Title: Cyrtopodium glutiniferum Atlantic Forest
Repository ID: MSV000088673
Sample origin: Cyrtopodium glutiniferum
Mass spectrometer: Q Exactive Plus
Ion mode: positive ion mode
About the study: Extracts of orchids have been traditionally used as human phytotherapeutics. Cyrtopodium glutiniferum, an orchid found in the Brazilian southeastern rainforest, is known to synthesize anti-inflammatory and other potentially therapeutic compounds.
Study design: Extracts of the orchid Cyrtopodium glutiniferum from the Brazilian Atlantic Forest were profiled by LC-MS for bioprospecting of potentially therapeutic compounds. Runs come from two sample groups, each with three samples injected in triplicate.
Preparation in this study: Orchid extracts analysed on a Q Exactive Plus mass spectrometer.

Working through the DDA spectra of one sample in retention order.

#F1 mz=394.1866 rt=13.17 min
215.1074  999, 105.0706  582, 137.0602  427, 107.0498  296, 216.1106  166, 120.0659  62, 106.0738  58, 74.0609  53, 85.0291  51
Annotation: C20H28NO7+; most likely C20H24O7 as [M+NH4]+. No structure assigned. Likely class: Stilbenes.
Peak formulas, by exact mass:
- 85.0291 C4H5O2+
- 105.0706 C8H9+
- 107.0498 C7H7O+
- 137.0602 C8H9O2+
- 215.1074 C14H15O2+
Candidates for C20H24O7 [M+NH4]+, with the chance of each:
- 0.14 OCC1OC(Oc2cc(O)cc(CCc3ccccc3)c2)C(O)C(O)C1O (in silico)
- 0.03 OCC1OC(Oc2ccc(CCc3ccccc3)c(O)c2)C(O)C(O)C1O
- 0.83 not listed

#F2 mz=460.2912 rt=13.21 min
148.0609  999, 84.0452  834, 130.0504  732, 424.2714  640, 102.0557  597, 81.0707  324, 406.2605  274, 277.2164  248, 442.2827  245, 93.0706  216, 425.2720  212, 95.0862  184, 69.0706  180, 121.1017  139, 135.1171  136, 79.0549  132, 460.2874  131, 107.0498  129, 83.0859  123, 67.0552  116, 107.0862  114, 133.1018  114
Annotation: C23H42NO8+; most likely C23H41NO8 as [M+H]+. No structure assigned. Likely class: Carboxylic acids and derivatives.
Peak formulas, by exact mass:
- 67.0552 C5H7+
- 69.0706 C5H9+
- 79.0549 C6H7+
- 81.0707 C6H9+
- 83.0859 C6H11+
- 84.0452 C4H6NO+
- 93.0706 C7H9+
- 95.0862 C7H11+
- 102.0557 C4H8NO2+
- 107.0498 C7H7O+
- 107.0862 C8H11+
- 121.1017 C9H13+
- 130.0504 C5H8NO3+
- 133.1018 C10H13+
- 135.1171 C10H15+
- 148.0609 C5H10NO4+
- 406.2605 C23H36NO5+ (3 H2O lost)
- 424.2714 C23H38NO6+ (2 H2O lost)
- 442.2827 C23H40NO7+ (H2O lost)

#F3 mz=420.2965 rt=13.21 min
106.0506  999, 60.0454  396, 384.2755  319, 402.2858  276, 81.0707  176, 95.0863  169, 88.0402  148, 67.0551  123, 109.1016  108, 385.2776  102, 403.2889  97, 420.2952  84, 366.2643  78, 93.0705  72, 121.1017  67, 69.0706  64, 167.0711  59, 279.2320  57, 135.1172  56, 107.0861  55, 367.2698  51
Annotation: C21H42NO7+; most likely C21H41NO7 as [M+H]+. No structure assigned.
Peak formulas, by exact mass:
- 60.0454 C2H6NO+
- 67.0551 C5H7+
- 69.0706 C5H9+
- 81.0707 C6H9+
- 88.0402 C3H6NO2+
- 93.0705 C7H9+
- 95.0863 C7H11+
- 106.0506 C3H8NO3+
- 107.0861 C8H11+
- 109.1016 C8H13+
- 121.1017 C9H13+
- 135.1172 C10H15+
- 167.0711 C9H11O3+
- 367.2698 C18H39O7+ (C3H3N lost)
- 384.2755 C21H38NO5+ (2 H2O lost)
- 420.2952 precursor

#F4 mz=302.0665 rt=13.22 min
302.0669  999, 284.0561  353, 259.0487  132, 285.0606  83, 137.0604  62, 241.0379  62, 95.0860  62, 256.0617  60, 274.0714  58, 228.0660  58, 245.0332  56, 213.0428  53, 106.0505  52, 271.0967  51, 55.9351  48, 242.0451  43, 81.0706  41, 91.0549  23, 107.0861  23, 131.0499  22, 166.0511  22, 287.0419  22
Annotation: C15H12NO6+; most likely C15H11NO6 as [M+H]+. No structure assigned.
Peak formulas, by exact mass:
- 91.0549 C7H7+
- 131.0499 C9H7O+
- 166.0511 C8H8NO3+
- 213.0428 C12H7NO3+•
- 228.0660 C13H10NO3+ (C2H2O3 lost)
- 241.0379 C13H7NO4+•
- 245.0332 C12H7NO5+•
- 256.0617 C14H10NO4+ (CH2O2 lost)
- 259.0487 C13H9NO5+•
- 284.0561 C15H10NO5+ (H2O lost)
- 302.0669 precursor

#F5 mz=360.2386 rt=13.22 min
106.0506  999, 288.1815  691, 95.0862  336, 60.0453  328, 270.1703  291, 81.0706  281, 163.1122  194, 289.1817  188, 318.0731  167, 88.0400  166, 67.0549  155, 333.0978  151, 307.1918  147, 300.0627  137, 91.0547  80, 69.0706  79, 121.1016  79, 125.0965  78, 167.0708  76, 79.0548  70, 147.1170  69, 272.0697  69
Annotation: C18H34NO6+; most likely C18H33NO6 as [M+H]+. No structure assigned.
Peak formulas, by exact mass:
- 60.0453 C2H6NO+
- 67.0549 C5H7+
- 69.0706 C5H9+
- 79.0548 C6H7+
- 81.0706 C6H9+
- 88.0400 C3H6NO2+
- 91.0547 C7H7+
- 95.0862 C7H11+
- 106.0506 C3H8NO3+
- 121.1016 C9H13+
- 125.0965 C8H13O+
- 147.1170 C11H15+
- 163.1122 C11H15O+
- 167.0708 C9H11O3+
- 288.1815 C14H26NO5+ (C4H8O lost)
- 289.1817 C18H25O3+ (H9NO3 lost)
- 307.1918 C18H27O4+ (2 H2O + NH3 lost)

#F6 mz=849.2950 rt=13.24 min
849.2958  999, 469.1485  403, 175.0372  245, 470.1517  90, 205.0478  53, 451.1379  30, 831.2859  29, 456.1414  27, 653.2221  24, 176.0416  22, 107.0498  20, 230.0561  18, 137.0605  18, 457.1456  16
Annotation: C42H50NaO17+; most likely C42H50O17 as [M+Na]+. No structure assigned. Likely class: Furanoid lignans.
Peak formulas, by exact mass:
- 107.0498 C7H7O+
- 137.0605 C8H9O2+
- 175.0372 C8H8NaO3+
- 205.0478 C9H10NaO4+
- 451.1379 C23H24NaO8+
- 457.1456 C31H21O4+
- 469.1485 C23H26NaO9+
- 653.2221 C32H38NaO13+
- 831.2859 C42H48NaO16+ (H2O lost)
- 849.2958 precursor

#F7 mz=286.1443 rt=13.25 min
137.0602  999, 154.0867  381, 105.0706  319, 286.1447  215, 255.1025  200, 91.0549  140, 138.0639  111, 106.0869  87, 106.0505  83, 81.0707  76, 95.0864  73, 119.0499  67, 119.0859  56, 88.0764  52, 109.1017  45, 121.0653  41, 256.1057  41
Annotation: Composition C17H20NO3+; not identified further. Likely class: Phenols.
Peak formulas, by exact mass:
- 81.0707 C6H9+
- 88.0764 C4H10NO+
- 91.0549 C7H7+
- 95.0864 C7H11+
- 105.0706 C8H9+
- 106.0505 C3H8NO3+
- 106.0869 C4H12NO2+
- 109.1017 C8H13+
- 119.0499 C8H7O+
- 119.0859 C9H11+
- 121.0653 C8H9O+
- 137.0602 C8H9O2+
- 154.0867 C8H12NO2+
- 255.1025 C16H15O3+ (CH5N lost)
- 286.1447 precursor

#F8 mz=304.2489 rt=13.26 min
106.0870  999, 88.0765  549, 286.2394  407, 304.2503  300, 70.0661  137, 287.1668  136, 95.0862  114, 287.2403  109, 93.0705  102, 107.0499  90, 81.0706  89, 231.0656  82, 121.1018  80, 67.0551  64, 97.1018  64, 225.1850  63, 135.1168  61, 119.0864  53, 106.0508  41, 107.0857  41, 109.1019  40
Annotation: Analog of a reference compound (O=C(CCCCCCCCCO)N(CCO)CCO); mass difference +28.0313, +C2H4. So [M+H]+ of C16H33NO4. The scaffold is a hypothesis.
Peak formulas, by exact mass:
- 67.0551 C5H7+
- 70.0661 C4H8N+
- 81.0706 C6H9+
- 88.0765 C4H10NO+
- 93.0705 C7H9+
- 95.0862 C7H11+
- 97.1018 C7H13+
- 106.0870 C4H12NO2+
- 107.0857 C8H11+
- 109.1019 C8H13+
- 119.0864 C9H11+
- 121.1018 C9H13+
- 135.1168 C10H15+
- 286.2394 C16H32NO3+ (H2O lost)
- 304.2503 precursor

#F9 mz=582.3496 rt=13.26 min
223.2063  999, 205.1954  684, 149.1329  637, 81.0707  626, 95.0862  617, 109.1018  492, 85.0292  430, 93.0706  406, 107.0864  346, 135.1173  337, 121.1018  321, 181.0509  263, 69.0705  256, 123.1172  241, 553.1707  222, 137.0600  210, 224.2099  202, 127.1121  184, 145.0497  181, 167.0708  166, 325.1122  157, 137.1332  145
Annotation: C27H52NO12+; most likely C27H48O12 as [M+NH4]+. No structure assigned.
Peak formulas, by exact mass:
- 69.0705 C5H9+
- 81.0707 C6H9+
- 85.0292 C4H5O2+
- 93.0706 C7H9+
- 95.0862 C7H11+
- 107.0864 C8H11+
- 109.1018 C8H13+
- 121.1018 C9H13+
- 123.1172 C9H15+
- 127.1121 C8H15O+
- 135.1173 C10H15+
- 137.0600 C8H9O2+
- 137.1332 C10H17+
- 145.0497 C6H9O4+
- 149.1329 C11H17+
- 167.0708 C9H11O3+
- 181.0509 C9H9O4+
- 205.1954 C15H25+
- 223.2063 C15H27O+

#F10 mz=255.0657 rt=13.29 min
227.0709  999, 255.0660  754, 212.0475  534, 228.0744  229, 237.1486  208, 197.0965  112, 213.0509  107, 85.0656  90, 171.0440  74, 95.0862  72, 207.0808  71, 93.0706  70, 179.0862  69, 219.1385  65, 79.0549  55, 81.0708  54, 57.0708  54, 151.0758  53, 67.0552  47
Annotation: Composition C15H11O4+; not identified further.
Peak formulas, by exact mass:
- 171.0440 C11H7O2+ (C4H4O2 lost)
- 212.0475 C13H8O3+•
- 227.0709 C14H11O3+ (CO lost)
- 255.0660 precursor

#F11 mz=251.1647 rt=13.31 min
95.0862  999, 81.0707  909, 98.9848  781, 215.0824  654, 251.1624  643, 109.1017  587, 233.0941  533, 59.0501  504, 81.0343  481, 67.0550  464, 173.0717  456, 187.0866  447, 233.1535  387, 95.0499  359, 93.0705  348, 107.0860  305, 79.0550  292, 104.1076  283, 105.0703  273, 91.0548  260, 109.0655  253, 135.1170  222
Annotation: Composition C15H23O3+; not identified further.
Peak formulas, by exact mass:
- 59.0501 C3H7O+
- 67.0550 C5H7+
- 79.0550 C6H7+
- 81.0343 C5H5O+
- 81.0707 C6H9+
- 91.0548 C7H7+
- 93.0705 C7H9+
- 95.0499 C6H7O+
- 95.0862 C7H11+
- 105.0703 C8H9+
- 107.0860 C8H11+
- 109.0655 C7H9O+
- 109.1017 C8H13+
- 135.1170 C10H15+

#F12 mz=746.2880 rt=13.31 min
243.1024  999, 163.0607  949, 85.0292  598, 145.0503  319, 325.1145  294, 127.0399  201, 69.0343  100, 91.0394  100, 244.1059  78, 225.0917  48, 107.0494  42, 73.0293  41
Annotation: C33H48NO18+; most likely C33H44O18 as [M+NH4]+. No structure assigned. Likely class: Stilbenes.
Peak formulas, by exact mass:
- 69.0343 C4H5O+
- 73.0293 C3H5O2+
- 85.0292 C4H5O2+
- 91.0394 C3H7O3+
- 107.0494 C7H7O+
- 127.0399 C6H7O3+
- 145.0503 C6H9O4+
- 163.0607 C6H11O5+
- 225.0917 C15H13O2+
- 243.1024 C15H15O3+
- 325.1145 C12H21O10+
